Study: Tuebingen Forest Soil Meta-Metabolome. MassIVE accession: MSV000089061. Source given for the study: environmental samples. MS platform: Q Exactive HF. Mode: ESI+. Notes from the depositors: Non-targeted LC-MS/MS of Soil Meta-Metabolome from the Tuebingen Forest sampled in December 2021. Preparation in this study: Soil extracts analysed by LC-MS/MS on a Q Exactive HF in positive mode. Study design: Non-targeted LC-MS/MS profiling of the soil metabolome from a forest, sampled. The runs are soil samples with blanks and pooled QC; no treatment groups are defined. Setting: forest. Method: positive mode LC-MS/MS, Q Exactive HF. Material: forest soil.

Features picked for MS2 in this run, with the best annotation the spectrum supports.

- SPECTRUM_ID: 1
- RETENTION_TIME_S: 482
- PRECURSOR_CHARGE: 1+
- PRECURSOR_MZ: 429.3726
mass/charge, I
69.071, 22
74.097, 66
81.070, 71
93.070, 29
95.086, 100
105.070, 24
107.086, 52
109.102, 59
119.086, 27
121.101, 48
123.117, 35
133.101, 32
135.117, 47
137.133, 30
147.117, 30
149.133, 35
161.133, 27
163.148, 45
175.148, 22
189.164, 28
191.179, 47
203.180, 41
C29H49O2+; most likely C29H48O2 as [M+H]+. No structure assigned.
Peaks: m/z 203.180 C15H23+ | m/z 191.179 C14H23+ | m/z 189.164 C14H21+ | m/z 175.148 C13H19+ | m/z 163.148 C12H19+ | m/z 161.133 C12H17+ | m/z 149.133 C11H17+ | m/z 137.133 C10H17+ | m/z 119.086 C9H11+ | m/z 109.102 C8H13+ | m/z 107.086 C8H11+ | m/z 105.070 C8H9+ | m/z 95.086 C7H11+ | m/z 93.070 C7H9+ | m/z 81.070 C6H9+ | m/z 69.071 C5H9+

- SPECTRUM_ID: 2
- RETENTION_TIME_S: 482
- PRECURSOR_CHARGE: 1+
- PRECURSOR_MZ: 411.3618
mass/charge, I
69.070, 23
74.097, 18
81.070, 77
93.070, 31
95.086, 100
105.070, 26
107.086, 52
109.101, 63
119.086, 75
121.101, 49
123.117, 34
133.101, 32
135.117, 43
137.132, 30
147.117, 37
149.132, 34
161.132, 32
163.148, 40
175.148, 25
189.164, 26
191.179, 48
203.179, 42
Ion formula C29H47O+; adduct and structure open.
Peaks: m/z 203.179 C15H23+ | m/z 191.179 C14H23+ | m/z 189.164 C14H21+ | m/z 175.148 C13H19+ | m/z 163.148 C12H19+ | m/z 161.132 C12H17+ | m/z 149.132 C11H17+ | m/z 137.132 C10H17+ | m/z 119.086 C9H11+ | m/z 109.101 C8H13+ | m/z 107.086 C8H11+ | m/z 105.070 C8H9+ | m/z 95.086 C7H11+ | m/z 93.070 C7H9+ | m/z 81.070 C6H9+ | m/z 69.070 C5H9+

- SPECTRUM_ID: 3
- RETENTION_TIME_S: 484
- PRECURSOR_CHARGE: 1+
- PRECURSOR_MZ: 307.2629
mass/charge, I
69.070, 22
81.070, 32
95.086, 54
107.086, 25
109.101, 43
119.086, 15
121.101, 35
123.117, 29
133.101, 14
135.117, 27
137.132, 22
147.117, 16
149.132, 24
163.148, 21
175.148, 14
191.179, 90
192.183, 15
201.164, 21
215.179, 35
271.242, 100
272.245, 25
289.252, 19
C20H35O2+; most likely C20H34O2 as [M+H]+. No structure assigned.
Peaks: m/z 289.252 C20H33O+ (loss of H2O) | m/z 271.242 C20H31+ (loss of 2 H2O) | m/z 191.179 C14H23+ (loss of C6H12O2) | m/z 175.148 C13H19+ (loss of C7H16O2) | m/z 163.148 C12H19+ (loss of C8H16O2) | m/z 149.132 C11H17+ (loss of C9H18O2) | m/z 137.132 C10H17+ (loss of C10H18O2) | m/z 119.086 C9H11+ (loss of C11H24O2) | m/z 109.101 C8H13+ (loss of C12H22O2) | m/z 107.086 C8H11+ | m/z 95.086 C7H11+ | m/z 81.070 C6H9+ | m/z 69.070 C5H9+

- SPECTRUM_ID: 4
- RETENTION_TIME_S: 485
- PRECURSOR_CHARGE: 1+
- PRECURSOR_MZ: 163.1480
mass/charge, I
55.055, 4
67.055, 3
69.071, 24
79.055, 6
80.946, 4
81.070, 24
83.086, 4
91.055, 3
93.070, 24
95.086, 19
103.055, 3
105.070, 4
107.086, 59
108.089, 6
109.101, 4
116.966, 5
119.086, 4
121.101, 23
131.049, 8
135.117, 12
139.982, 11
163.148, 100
Ion formula C12H19+; adduct and structure open.
Peaks: m/z 163.148 C12H19+ (precursor) | m/z 119.086 C9H11+ (loss of C3H8) | m/z 109.101 C8H13+ (loss of C4H6) | m/z 107.086 C8H11+ (loss of C4H8) | m/z 105.070 C8H9+ (loss of C4H10) | m/z 95.086 C7H11+ (loss of C5H8) | m/z 93.070 C7H9+ (loss of C5H10) | m/z 91.055 C7H7+ (loss of C5H12) | m/z 83.086 C6H11+ (loss of C6H8) | m/z 81.070 C6H9+ (loss of C6H10) | m/z 79.055 C6H7+ (loss of C6H12) | m/z 69.071 C5H9+ (loss of C7H10) | m/z 67.055 C5H7+ (loss of C7H12) | m/z 55.055 C4H7+ (loss of C8H12)

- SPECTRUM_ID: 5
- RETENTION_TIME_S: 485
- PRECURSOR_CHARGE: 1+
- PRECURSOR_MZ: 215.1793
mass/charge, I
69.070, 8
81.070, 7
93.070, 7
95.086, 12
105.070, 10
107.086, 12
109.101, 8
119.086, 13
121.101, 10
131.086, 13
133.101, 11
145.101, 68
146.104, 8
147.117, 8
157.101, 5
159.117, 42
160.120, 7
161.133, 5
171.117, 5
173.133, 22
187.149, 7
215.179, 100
Ion formula C16H23+; adduct and structure open.
Peaks: m/z 215.179 C16H23+ (precursor) | m/z 187.149 C14H19+ (loss of C2H4) | m/z 161.133 C12H17+ (loss of C4H6) | m/z 119.086 C9H11+ (loss of C7H12) | m/z 109.101 C8H13+ (loss of C8H10) | m/z 107.086 C8H11+ (loss of C8H12) | m/z 105.070 C8H9+ (loss of C8H14) | m/z 95.086 C7H11+ (loss of C9H12) | m/z 93.070 C7H9+ (loss of C9H14) | m/z 81.070 C6H9+ (loss of C10H14) | m/z 69.070 C5H9+ (loss of C11H14)

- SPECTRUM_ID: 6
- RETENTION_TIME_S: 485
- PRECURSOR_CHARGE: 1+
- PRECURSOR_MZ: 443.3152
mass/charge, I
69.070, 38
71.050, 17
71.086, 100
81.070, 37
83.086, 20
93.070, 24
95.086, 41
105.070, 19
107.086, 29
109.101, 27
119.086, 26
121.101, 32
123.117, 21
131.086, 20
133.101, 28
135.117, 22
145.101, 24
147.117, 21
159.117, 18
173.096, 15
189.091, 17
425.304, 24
Ion formula C28H43O4+; adduct and structure open.
Peaks: m/z 189.091 C12H13O2+ | m/z 173.096 C12H13O+ | m/z 119.086 C9H11+ | m/z 109.101 C8H13+ | m/z 107.086 C8H11+ | m/z 105.070 C8H9+ | m/z 95.086 C7H11+ | m/z 93.070 C7H9+ | m/z 83.086 C6H11+ | m/z 81.070 C6H9+ | m/z 71.086 C5H11+ | m/z 71.050 C4H7O+ | m/z 69.070 C5H9+

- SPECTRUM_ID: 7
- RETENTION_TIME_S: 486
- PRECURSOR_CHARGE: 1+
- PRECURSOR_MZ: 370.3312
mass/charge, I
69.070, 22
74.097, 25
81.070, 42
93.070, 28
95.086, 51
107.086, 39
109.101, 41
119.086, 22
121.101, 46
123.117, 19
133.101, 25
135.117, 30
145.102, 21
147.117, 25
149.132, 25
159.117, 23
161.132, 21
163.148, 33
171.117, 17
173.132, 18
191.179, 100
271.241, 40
Ion formula C22H44NO3+; adduct and structure open.
Peaks: m/z 191.179 C14H23+ (loss of C8H21NO3) | m/z 163.148 C12H19+ | m/z 161.132 C12H17+ | m/z 149.132 C11H17+ | m/z 119.086 C9H11+ | m/z 109.101 C8H13+ | m/z 107.086 C8H11+ | m/z 95.086 C7H11+ | m/z 93.070 C7H9+ | m/z 81.070 C6H9+ | m/z 69.070 C5H9+

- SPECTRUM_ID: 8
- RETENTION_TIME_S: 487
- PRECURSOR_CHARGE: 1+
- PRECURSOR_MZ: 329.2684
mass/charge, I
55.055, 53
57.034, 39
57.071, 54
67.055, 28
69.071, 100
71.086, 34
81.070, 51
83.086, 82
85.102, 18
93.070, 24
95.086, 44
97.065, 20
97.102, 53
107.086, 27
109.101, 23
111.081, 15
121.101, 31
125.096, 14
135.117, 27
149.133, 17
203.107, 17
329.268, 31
Lipid MG 16:1 (C19H36O4, [M+H]+); chains and positions are not fixed.
Peaks: m/z 329.268 C19H37O4+ (precursor) | m/z 149.133 C11H17+ (loss of C8H20O4) | m/z 125.096 C8H13O+ | m/z 111.081 C7H11O+ | m/z 109.101 C8H13+ | m/z 107.086 C8H11+ | m/z 97.102 C7H13+ | m/z 97.065 C6H9O+ | m/z 95.086 C7H11+ | m/z 93.070 C7H9+ | m/z 85.102 C6H13+ | m/z 83.086 C6H11+ | m/z 81.070 C6H9+ | m/z 71.086 C5H11+ | m/z 69.071 C5H9+ | m/z 67.055 C5H7+ | m/z 57.071 C4H9+ | m/z 57.034 C3H5O+ | m/z 55.055 C4H7+
